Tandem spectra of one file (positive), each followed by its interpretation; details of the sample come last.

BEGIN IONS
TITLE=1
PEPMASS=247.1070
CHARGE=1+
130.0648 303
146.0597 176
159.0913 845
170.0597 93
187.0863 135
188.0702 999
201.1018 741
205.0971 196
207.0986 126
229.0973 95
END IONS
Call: [M+H]+ of N-Acetyltryptophan (C13H14N2O3); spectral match. CC(=O)NC(Cc1c[nH]c2ccccc12)C(=O)O. Observed at 3.1 min.
Fragment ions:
  229.0973 C13H13N2O2+ loss of H2O
  205.0971 C11H13N2O2+ loss of C2H2O
  201.1018 C12H13N2O+ loss of CH2O2
  188.0702 C11H10NO2+ from *C(Cc1c[nH]c2ccccc12)C(=O)O
  187.0863 C11H11N2O+ loss of C2H4O2
  170.0597 C11H8NO+ loss of C2H7NO2
  159.0913 C10H11N2+ tryptophan immonium
  146.0597 C9H8NO+
  130.0648 C9H8N+ indolylmethyl (quinolinium)

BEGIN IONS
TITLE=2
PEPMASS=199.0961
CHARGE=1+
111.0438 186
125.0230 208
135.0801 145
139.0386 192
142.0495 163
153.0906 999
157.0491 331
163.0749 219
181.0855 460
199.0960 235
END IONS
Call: Ion C10H15O4+, likely [M+H]+ of C10H14O4; structure open. Observed at 3.1 min.
Fragment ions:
  199.0960 C10H15O4+ precursor
  181.0855 C10H13O3+ loss of H2O
  163.0749 C10H11O2+ loss of 2 H2O
  157.0491 C7H9O4+ loss of C3H6
  153.0906 C9H13O2+ loss of CH2O2
  139.0386 C7H7O3+ loss of C3H8O
  135.0801 C9H11O+ loss of CH2O2 + H2O
  125.0230 C6H5O3+ loss of C4H10O
  111.0438 C6H7O2+ loss of C4H8O2

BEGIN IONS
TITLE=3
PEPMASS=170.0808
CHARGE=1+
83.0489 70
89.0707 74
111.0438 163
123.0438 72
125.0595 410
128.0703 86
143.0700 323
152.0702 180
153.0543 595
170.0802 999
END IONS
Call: Ion formula C8H12NO3+; adduct and structure open. Observed at 3.1 min.
Fragment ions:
  170.0802 C8H12NO3+ precursor
  153.0543 C8H9O3+ loss of NH3
  152.0702 C8H10NO2+ loss of H2O
  143.0700 C7H11O3+ loss of HCN
  128.0703 C6H10NO2+ loss of C2H2O
  125.0595 C7H9O2+ loss of CH3NO
  123.0438 C7H7O2+ loss of CH5NO
  111.0438 C6H7O2+ loss of C2H5NO
  83.0489 C5H7O+ loss of C3H5NO2

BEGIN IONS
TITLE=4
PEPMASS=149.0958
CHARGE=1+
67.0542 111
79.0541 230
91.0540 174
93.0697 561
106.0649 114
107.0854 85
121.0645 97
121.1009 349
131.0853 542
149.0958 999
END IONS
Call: Ion formula C10H13O+; adduct and structure open. Observed at 3.2 min.
Fragment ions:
  149.0958 C10H13O+ precursor
  131.0853 C10H11+ loss of H2O
  121.1009 C9H13+ loss of CO
  121.0645 C8H9O+ loss of C2H4
  107.0854 C8H11+ loss of C2H2O
  93.0697 C7H9+ loss of C3H4O
  91.0540 C7H7+ loss of C3H6O
  79.0541 C6H7+ loss of C4H6O
  67.0542 C5H7+ loss of C5H6O

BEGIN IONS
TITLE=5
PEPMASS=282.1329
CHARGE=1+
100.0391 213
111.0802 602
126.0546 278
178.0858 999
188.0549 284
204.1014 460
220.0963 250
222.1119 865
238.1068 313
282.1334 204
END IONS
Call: Ion C14H20NO5+, likely [M+H]+ of C14H19NO5; structure open. Observed at 3.2 min.
Fragment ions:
  282.1334 C14H20NO5+ precursor
  238.1068 C12H16NO4+ loss of C2H4O
  222.1119 C12H16NO3+ loss of C2H4O2
  220.0963 C12H14NO3+ loss of C2H6O2
  204.1014 C12H14NO2+ loss of C2H6O3
  188.0549 C7H10NO5+ loss of C7H10
  178.0858 C10H12NO2+
  126.0546 C6H8NO2+
  111.0802 C7H11O+
  100.0391 C4H6NO2+

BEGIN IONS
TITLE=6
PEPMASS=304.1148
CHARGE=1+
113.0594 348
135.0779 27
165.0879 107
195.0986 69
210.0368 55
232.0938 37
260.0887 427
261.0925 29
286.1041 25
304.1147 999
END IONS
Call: Ion C14H19NNaO5+, likely [M+Na]+ of C14H19NO5; structure open. Observed at 3.2 min.
Fragment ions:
  304.1147 C14H19NNaO5+ precursor
  286.1041 C14H17NNaO4+ loss of H2O
  260.0887 C12H15NNaO4+ loss of C2H4O
  232.0938 C11H15NNaO3+ loss of C3H4O2
  210.0368 C7H9NNaO5+ loss of C7H10
  195.0986 C9H16NaO3+
  165.0879 C8H14NaO2+
  135.0779 C7H12NaO+
  113.0594 C6H9O2+

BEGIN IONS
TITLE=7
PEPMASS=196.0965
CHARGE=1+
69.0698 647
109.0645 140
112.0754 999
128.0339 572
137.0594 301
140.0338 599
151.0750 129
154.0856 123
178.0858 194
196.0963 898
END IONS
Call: Ion formula C10H14NO3+; adduct and structure open. Observed at 3.2 min.
Fragment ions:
  196.0963 C10H14NO3+ precursor
  178.0858 C10H12NO2+ loss of H2O
  154.0856 C8H12NO2+ loss of C2H2O
  151.0750 C9H11O2+ loss of CH3NO
  140.0338 C6H6NO3+ loss of C4H8
  137.0594 C8H9O2+ loss of C2H5NO
  128.0339 C5H6NO3+ loss of C5H8
  112.0754 C6H10NO+ loss of C4H4O2
  109.0645 C7H9O+ loss of C3H5NO2
  69.0698 C5H9+

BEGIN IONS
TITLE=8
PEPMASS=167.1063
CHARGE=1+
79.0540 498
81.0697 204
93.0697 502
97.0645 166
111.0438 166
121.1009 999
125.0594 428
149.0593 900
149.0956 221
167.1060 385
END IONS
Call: Ion formula C10H15O2+; adduct and structure open. Observed at 3.2 min.
Fragment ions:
  167.1060 C10H15O2+ precursor
  149.0956 C10H13O+ loss of H2O
  125.0594 C7H9O2+ loss of C3H6
  121.1009 C9H13+ loss of CH2O2
  111.0438 C6H7O2+ loss of C4H8
  97.0645 C6H9O+ loss of C4H6O
  93.0697 C7H9+ loss of C3H6O2
  81.0697 C6H9+ loss of C4H6O2
  79.0540 C6H7+ loss of C4H8O2

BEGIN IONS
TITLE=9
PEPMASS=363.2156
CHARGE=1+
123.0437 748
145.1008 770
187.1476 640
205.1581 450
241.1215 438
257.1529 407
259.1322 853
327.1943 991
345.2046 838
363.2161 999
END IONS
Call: Ion formula C21H31O5+; adduct and structure open. Observed at 3.2 min.
Fragment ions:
  363.2161 C21H31O5+ precursor
  345.2046 C21H29O4+ loss of H2O
  327.1943 C21H27O3+ loss of 2 H2O
  259.1322 C16H19O3+
  257.1529 C17H21O2+
  205.1581 C14H21O+
  187.1476 C14H19+
  145.1008 C11H13+
  123.0437 C7H7O2+

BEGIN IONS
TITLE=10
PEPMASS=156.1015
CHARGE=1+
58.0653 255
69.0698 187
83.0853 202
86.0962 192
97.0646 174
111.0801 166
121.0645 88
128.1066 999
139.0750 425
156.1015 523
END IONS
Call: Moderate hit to Bemegride, CCC1(C)CC(=O)NC(=O)C1; C8H13NO2 as [M+H]+. The formula is firmer than the structure. Observed at 3.2 min.
Fragment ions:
  156.1015 C8H14NO2+ precursor
  139.0750 C8H11O2+ loss of NH3
  128.1066 C7H14NO+ loss of CO
  111.0801 C7H11O+ loss of CH3NO
  97.0646 C6H9O+ loss of C2H5NO
  86.0962 C5H12N+ loss of C3H2O2
  83.0853 C6H11+ loss of C2H3NO2
  69.0698 C5H9+ loss of C3H5NO2

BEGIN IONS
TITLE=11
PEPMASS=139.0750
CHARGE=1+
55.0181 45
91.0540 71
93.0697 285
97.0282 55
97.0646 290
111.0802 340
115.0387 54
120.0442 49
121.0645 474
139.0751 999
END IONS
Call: Ion formula C8H11O2+; adduct and structure open. Observed at 3.3 min.
Fragment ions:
  139.0751 C8H11O2+ precursor
  121.0645 C8H9O+ loss of H2O
  111.0802 C7H11O+ loss of CO
  97.0646 C6H9O+ loss of C2H2O
  97.0282 C5H5O2+ loss of C3H6
  93.0697 C7H9+ loss of CH2O2
  91.0540 C7H7+ loss of CH4O2
  55.0181 C3H3O+ loss of C5H8O

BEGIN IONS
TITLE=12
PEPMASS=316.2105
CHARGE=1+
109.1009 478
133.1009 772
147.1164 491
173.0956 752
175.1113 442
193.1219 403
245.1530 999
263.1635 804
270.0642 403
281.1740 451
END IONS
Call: Ion C16H30NO5+, likely [M+NH4]+ of C16H26O5; structure open. Observed at 3.3 min.
Fragment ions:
  281.1740 C16H25O4+ loss of H2O + NH3
  263.1635 C16H23O3+ loss of 2 H2O + NH3
  245.1530 C16H21O2+ loss of H9NO3
  173.0956 C12H13O+
  147.1164 C11H15+
  133.1009 C10H13+
  109.1009 C8H13+

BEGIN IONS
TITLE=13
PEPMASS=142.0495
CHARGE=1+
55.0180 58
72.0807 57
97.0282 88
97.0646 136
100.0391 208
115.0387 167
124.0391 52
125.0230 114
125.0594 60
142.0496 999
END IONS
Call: Ion formula C6H8NO3+; adduct and structure open. Observed at 3.3 min.
Fragment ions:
  142.0496 C6H8NO3+ precursor
  125.0230 C6H5O3+ loss of NH3
  124.0391 C6H6NO2+ loss of H2O
  115.0387 C5H7O3+ loss of HCN
  100.0391 C4H6NO2+ loss of C2H2O
  97.0282 C5H5O2+ loss of CH3NO
  55.0180 C3H3O+ loss of C3H5NO2

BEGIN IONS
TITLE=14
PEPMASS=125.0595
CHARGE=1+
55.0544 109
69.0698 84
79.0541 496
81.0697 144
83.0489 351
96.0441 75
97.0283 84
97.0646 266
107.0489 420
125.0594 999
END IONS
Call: Ion formula C7H9O2+; adduct and structure open. Possibly an in-source product of scan 8. Observed at 3.3 min.
Fragment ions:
  125.0594 C7H9O2+ precursor
  107.0489 C7H7O+ loss of H2O
  97.0646 C6H9O+ loss of CO
  97.0283 C5H5O2+ loss of C2H4
  83.0489 C5H7O+ loss of C2H2O
  81.0697 C6H9+ loss of CO2
  79.0541 C6H7+ loss of CH2O2
  69.0698 C5H9+ loss of C2O2
  55.0544 C4H7+ loss of C3H2O2

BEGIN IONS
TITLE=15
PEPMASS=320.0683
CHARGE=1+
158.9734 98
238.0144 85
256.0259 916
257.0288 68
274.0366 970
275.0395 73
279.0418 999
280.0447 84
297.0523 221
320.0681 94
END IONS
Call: Unknown. Observed at 3.3 min.

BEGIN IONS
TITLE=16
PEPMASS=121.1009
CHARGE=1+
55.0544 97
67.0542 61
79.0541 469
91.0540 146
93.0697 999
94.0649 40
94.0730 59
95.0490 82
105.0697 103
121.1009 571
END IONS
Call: Ion formula C9H13+; adduct and structure open. Observed at 3.3 min.
Fragment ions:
  121.1009 C9H13+ precursor
  105.0697 C8H9+ loss of CH4
  93.0697 C7H9+ loss of C2H4
  91.0540 C7H7+ loss of C2H6
  79.0541 C6H7+ loss of C3H6
  67.0542 C5H7+ loss of C4H6
  55.0544 C4H7+ loss of C5H6
Ranked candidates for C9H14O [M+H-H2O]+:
  cyclonona-2,6-dien-1-ol, OC1C=CCCC=CCC1, p=6%
  nona-3,5,7-trien-2-ol, CC=CC=CC=CC(C)O, p=3%
  not listed, p=91%

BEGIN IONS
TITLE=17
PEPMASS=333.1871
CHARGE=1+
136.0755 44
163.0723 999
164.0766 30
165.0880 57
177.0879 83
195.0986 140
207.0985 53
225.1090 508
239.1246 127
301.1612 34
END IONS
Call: Ion C12H25N6O5+, likely [M+H]+ of C12H24N6O5; structure open. Observed at 3.3 min.
Fragment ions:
  239.1246 C9H15N6O2+ loss of C3H10O3
  177.0879 C7H9N6+
  165.0880 C6H9N6+
  163.0723 C6H7N6+
  136.0755 C8H10NO+
Ranked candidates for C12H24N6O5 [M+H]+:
  COCN(COC)c1nc(NCO)nc(N(COC)COC)n1, p=47%
  COCNc1nc(N(CO)COC)nc(N(COC)COC)n1, p=30%
  not listed, p=23%

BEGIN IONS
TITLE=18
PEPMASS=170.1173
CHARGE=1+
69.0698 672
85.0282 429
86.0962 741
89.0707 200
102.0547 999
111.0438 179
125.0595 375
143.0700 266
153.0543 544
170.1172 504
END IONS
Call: Ion formula C9H16NO2+; adduct and structure open. Observed at 3.4 min.
Fragment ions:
  170.1172 C9H16NO2+ precursor
  125.0595 C7H9O2+ loss of C2H7N
  111.0438 C6H7O2+ loss of C3H9N
  102.0547 C4H8NO2+ loss of C5H8
  86.0962 C5H12N+ loss of C4H4O2
  85.0282 C4H5O2+ loss of C5H11N
  69.0698 C5H9+

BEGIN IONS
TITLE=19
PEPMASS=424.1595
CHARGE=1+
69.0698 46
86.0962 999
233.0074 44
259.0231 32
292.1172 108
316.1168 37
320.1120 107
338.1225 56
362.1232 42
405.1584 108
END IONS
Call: Ion C20H26NO9+, likely [M+H]+ of C20H25NO9; structure open. Observed at 3.4 min.
Fragment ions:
  362.1232 C18H20NO7+ loss of C2H6O2
  338.1225 C16H20NO7+ loss of C4H6O2
  320.1120 C16H18NO6+
  292.1172 C15H18NO5+
  86.0962 C5H12N+
  69.0698 C5H9+

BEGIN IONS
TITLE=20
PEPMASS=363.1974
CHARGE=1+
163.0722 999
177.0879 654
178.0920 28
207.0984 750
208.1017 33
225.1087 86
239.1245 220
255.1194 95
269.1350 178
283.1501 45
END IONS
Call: Ion C13H27N6O6+, likely [M+H]+ of C13H26N6O6; structure open. Observed at 3.4 min.
Fragment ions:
  283.1501 C11H19N6O3+ loss of C2H8O3
  269.1350 C10H17N6O3+ loss of C3H10O3
  177.0879 C7H9N6+
  163.0722 C6H7N6+
Ranked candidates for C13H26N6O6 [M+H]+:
  COCN(CO)c1nc(N(CO)COC)nc(N(COC)COC)n1, p=46%
  COCN(COC)c1nc(N(CO)CO)nc(N(COC)COC)n1, p=23%
  not listed, p=31%

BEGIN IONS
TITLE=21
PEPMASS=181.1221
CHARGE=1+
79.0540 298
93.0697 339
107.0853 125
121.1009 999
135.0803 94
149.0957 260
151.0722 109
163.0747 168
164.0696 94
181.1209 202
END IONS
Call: Ion formula C11H17O2+; adduct and structure open. Observed at 3.4 min.
Fragment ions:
  181.1209 C11H17O2+ precursor
  149.0957 C10H13O+ loss of CH4O
  135.0803 C9H11O+ loss of C2H6O
  121.1009 C9H13+ loss of C2H4O2
  107.0853 C8H11+ loss of C3H6O2
  93.0697 C7H9+ loss of C4H8O2
  79.0540 C6H7+

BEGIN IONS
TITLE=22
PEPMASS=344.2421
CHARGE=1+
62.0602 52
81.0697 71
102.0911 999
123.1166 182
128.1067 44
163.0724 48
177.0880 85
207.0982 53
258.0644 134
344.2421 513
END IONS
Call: Ion C18H34NO5+, likely [M+H]+ of C18H33NO5; structure open. Observed at 3.4 min.
Fragment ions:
  344.2421 C18H34NO5+ precursor
  128.1067 C7H14NO+
  123.1166 C9H15+
  102.0911 C5H12NO+
  81.0697 C6H9+
  62.0602 C2H8NO+
Ranked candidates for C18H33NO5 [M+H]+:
  CCCOC(=O)CCC(=O)OC1CC(C)(C)N(CCO)C(C)(C)C1 (in silico), p=7%
  CC(C)OC(=O)CCC(=O)OC1CC(C)(C)N(CCO)C(C)(C)C1 (in silico), p=4%
  not listed, p=89%

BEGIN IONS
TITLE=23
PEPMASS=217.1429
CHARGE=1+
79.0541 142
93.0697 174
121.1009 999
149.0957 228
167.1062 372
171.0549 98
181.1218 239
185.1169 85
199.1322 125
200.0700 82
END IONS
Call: Ion C11H21O4+, likely [M+H]+ of C11H20O4; structure open. Observed at 3.4 min.
Fragment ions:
  199.1322 C11H19O3+ loss of H2O
  185.1169 C10H17O3+ loss of CH4O
  181.1218 C11H17O2+ loss of 2 H2O
  167.1062 C10H15O2+ loss of CH6O2
  149.0957 C10H13O+ loss of CH8O3
  121.1009 C9H13+ loss of C2H8O4
  93.0697 C7H9+
  79.0541 C6H7+

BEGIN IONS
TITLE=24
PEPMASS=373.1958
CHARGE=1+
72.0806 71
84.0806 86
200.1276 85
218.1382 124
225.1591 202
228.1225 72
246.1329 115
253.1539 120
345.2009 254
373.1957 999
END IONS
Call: Ion C17H29N2O7+, likely [M+H]+ of C17H28N2O7; structure open. Observed at 3.4 min.
Fragment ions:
  373.1957 C17H29N2O7+ precursor
  345.2009 C16H29N2O6+ loss of CO
  253.1539 C13H21N2O3+
  246.1329 C11H20NO5+
  228.1225 C11H18NO4+
  225.1591 C12H21N2O2+
  218.1382 C10H20NO4+
  200.1276 C10H18NO3+
  84.0806 C5H10N+
  72.0806 C4H10N+

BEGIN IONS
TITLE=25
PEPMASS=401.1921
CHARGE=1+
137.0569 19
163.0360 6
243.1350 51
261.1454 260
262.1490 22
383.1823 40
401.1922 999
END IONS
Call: Ion C21H30NaO6+, likely [M+Na]+ of C21H30O6; structure open. Observed at 3.4 min.
Fragment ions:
  401.1922 C21H30NaO6+ precursor
  383.1823 C21H28NaO5+ loss of H2O
  261.1454 C14H22NaO3+
  243.1350 C14H20NaO2+
  137.0569 C6H10NaO2+
Ranked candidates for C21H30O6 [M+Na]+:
  CC1CC(=O)C2=C(O1)OC1(C)CCC3(O)C(C)(C)C(O)CC(=O)C3(C)C1C2, p=7%
  C=CC1(C)C2CC3=C(OC(C)CC3=O)OC2(C)CCC1(O)C(C)(C)C(=O)O, p=4%
  CC1CC(=O)C2=C(O1)OC1(C)C(O)CC3C(C)(C)C(O)CC(=O)C3(C)C1C2, p=3%
  not listed, p=86%

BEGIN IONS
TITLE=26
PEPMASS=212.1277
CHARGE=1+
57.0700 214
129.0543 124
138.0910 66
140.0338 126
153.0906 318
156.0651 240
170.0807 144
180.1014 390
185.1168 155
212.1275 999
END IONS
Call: Ion C11H18NO3+, likely [M+H]+ of C11H17NO3; structure open. Observed at 3.5 min.
Fragment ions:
  212.1275 C11H18NO3+ precursor
  185.1168 C10H17O3+ loss of HCN
  180.1014 C10H14NO2+ loss of CH4O
  170.0807 C8H12NO3+ loss of C3H6
  156.0651 C7H10NO3+ loss of C4H8
  153.0906 C9H13O2+ loss of C2H5NO
  140.0338 C6H6NO3+ loss of C5H12
  138.0910 C8H12NO+ loss of C3H6O2
  129.0543 C6H9O3+ loss of C5H9N
  57.0700 C4H9+

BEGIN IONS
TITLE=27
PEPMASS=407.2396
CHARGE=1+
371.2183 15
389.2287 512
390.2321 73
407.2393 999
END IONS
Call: Ion C21H36NaO6+, likely [M+Na]+ of C21H36O6; structure open. Observed at 3.5 min.
Fragment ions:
  407.2393 C21H36NaO6+ precursor
  389.2287 C21H34NaO5+ loss of H2O
Ranked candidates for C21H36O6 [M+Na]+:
  dihydrostemphyloxin I, CCC(CO)C1C(C)(O)C(=O)C2CC(C)(O)CC(C)C2C1(C)C(=O)CCO, p=15%
  Dihydrosarcostin, CC(O)C1(O)CCC2(O)C3(O)CCC4CC(O)CCC4(C)C3CC(O)C12C, p=4%
  not listed, p=81%

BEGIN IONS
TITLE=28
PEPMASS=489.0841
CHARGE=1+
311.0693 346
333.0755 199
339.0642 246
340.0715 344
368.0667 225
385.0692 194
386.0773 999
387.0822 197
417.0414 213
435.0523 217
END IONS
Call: Unassigned. Observed at 3.5 min.

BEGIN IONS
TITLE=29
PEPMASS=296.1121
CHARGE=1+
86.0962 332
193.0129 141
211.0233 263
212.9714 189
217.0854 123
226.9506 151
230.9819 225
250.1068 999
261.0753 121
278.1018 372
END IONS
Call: Ion C14H18NO6+, likely [M+H]+ of C14H17NO6; structure open. Observed at 3.5 min.
Fragment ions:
  278.1018 C14H16NO5+ loss of H2O
  261.0753 C14H13O5+ loss of H2O + NH3
  250.1068 C13H16NO4+ loss of CH2O2
  217.0854 C13H13O3+ loss of CH5NO3
  211.0233 C9H7O6+ loss of C5H11N
  193.0129 C9H5O5+
  86.0962 C5H12N+

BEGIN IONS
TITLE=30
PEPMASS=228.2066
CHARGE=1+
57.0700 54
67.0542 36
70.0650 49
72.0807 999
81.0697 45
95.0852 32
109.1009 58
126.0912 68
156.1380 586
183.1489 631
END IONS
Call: Ion formula C12H26N3O+; adduct and structure open. Observed at 3.5 min.
Fragment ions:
  183.1489 C10H19N2O+ loss of C2H7N
  156.1380 C9H18NO+ loss of C3H8N2
  126.0912 C7H12NO+
  109.1009 C8H13+
  81.0697 C6H9+
  72.0807 C4H10N+
  70.0650 C4H8N+
  57.0700 C4H9+

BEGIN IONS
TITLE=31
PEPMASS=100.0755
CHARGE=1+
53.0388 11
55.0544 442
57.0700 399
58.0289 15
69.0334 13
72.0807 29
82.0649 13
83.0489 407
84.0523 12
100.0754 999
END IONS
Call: Ion formula C5H10NO+; adduct and structure open. Observed at 3.6 min.
Fragment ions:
  100.0754 C5H10NO+ precursor
  83.0489 C5H7O+ loss of NH3
  72.0807 C4H10N+ loss of CO
  57.0700 C4H9+ loss of HNCO
  55.0544 C4H7+ loss of CH3NO

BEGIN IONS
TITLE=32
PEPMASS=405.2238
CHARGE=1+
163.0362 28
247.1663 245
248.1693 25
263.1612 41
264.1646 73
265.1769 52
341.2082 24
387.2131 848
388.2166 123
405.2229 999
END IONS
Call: Ion C21H34NaO6+, likely [M+Na]+ of C21H34O6; structure open. Class: Prenol lipids. Observed at 3.6 min.
Fragment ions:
  405.2229 C21H34NaO6+ precursor
  387.2131 C21H32NaO5+ loss of H2O
  265.1769 C14H26NaO3+
  263.1612 C14H24NaO3+
  247.1663 C14H24NaO2+

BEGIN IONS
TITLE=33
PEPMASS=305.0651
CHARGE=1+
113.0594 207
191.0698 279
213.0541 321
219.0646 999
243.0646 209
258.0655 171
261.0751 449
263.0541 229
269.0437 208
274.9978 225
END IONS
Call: Ion formula C15H13O7+; adduct and structure open. Observed at 3.6 min.
Fragment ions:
  269.0437 C15H9O5+ loss of 2 H2O
  263.0541 C13H11O6+ loss of C2H2O
  261.0751 C14H13O5+ loss of CO2
  243.0646 C14H11O4+ loss of CH2O3
  219.0646 C12H11O4+ loss of C3H2O3
  213.0541 C13H9O3+ loss of C2H4O4
  191.0698 C11H11O3+

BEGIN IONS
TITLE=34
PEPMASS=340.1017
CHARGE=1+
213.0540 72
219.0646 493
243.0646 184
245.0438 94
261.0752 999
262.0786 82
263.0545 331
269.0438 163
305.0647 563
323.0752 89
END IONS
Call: Ion formula C15H18NO8+; adduct and structure open. Observed at 3.6 min.
Fragment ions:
  323.0752 C15H15O8+ loss of NH3
  305.0647 C15H13O7+ loss of H2O + NH3
  269.0438 C15H9O5+ loss of H9NO3
  263.0545 C13H11O6+ loss of C2H7NO2
  261.0752 C14H13O5+ loss of CH5NO3
  245.0438 C13H9O5+ loss of C2H9NO3
  243.0646 C14H11O4+ loss of CH7NO4
  219.0646 C12H11O4+
  213.0540 C13H9O3+

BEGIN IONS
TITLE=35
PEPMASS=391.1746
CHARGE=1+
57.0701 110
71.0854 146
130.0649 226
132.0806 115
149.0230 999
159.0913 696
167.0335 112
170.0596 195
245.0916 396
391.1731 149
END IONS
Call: [M+H]+ of H-trp-trp-oh (C22H22N4O3); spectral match. NC(Cc1c[nH]c2ccccc12)C(=O)NC(Cc1c[nH]c2ccccc12)C(=O)O No standard was run, so an isomer is possible. Observed at 3.6 min.
Fragment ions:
  391.1731 C22H23N4O3+ precursor
  245.0916 C13H13N2O3+
  170.0596 C11H8NO+
  159.0913 C10H11N2+ tryptophan immonium
  149.0230 C8H5O3+
  132.0806 C9H10N+ from *Cc1c[nH]c2ccccc12
  130.0649 C9H8N+ indolylmethyl (quinolinium)
  71.0854 C5H11+
  57.0701 C4H9+

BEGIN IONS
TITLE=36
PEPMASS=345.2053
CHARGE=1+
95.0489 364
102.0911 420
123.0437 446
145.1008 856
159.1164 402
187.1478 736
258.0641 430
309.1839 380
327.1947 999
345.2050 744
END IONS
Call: Ion formula C21H29O4+; adduct and structure open. Observed at 3.6 min.
Fragment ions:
  345.2050 C21H29O4+ precursor
  327.1947 C21H27O3+ loss of H2O
  309.1839 C21H25O2+ loss of 2 H2O
  187.1478 C14H19+
  159.1164 C12H15+
  145.1008 C11H13+
  123.0437 C7H7O2+
  95.0489 C6H7O+

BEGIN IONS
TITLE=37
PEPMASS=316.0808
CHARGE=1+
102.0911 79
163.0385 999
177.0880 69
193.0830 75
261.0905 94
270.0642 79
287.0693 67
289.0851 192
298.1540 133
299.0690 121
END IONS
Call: Ion formula C16H14NO6+; adduct and structure open. Observed at 3.6 min.
Fragment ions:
  163.0385 C9H7O3+

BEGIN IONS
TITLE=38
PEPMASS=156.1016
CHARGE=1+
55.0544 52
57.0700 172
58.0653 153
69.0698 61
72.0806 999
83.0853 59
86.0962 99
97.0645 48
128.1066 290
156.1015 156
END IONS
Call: Ion formula C8H14NO2+; adduct and structure open. Observed at 3.6 min.
Fragment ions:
  156.1015 C8H14NO2+ precursor
  128.1066 C7H14NO+ loss of CO
  97.0645 C6H9O+ loss of C2H5NO
  86.0962 C5H12N+ loss of C3H2O2
  83.0853 C6H11+ loss of C2H3NO2
  72.0806 C4H10N+ loss of C4H4O2
  69.0698 C5H9+ loss of C3H5NO2
  58.0653 C3H8N+ loss of C5H6O2
  57.0700 C4H9+ loss of C4H5NO2
  55.0544 C4H7+
Ranked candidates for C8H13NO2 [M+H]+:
  Bemegride, CCC1(C)CC(=O)NC(=O)C1, p=33%
  not listed, p=67%

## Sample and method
Species: Alternaria
MS platform: Q Exactive
Preparation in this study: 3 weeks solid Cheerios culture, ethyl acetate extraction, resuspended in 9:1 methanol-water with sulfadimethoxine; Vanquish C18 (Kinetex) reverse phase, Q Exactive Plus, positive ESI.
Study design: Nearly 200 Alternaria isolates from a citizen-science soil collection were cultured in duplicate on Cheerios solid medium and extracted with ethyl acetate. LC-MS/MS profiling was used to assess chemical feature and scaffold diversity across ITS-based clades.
Material: fungal culture extract
Time: 3 weeks
Extract: ethyl acetate
Method: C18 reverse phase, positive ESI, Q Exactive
Title: Chemical and Genetic Fungal Diversity
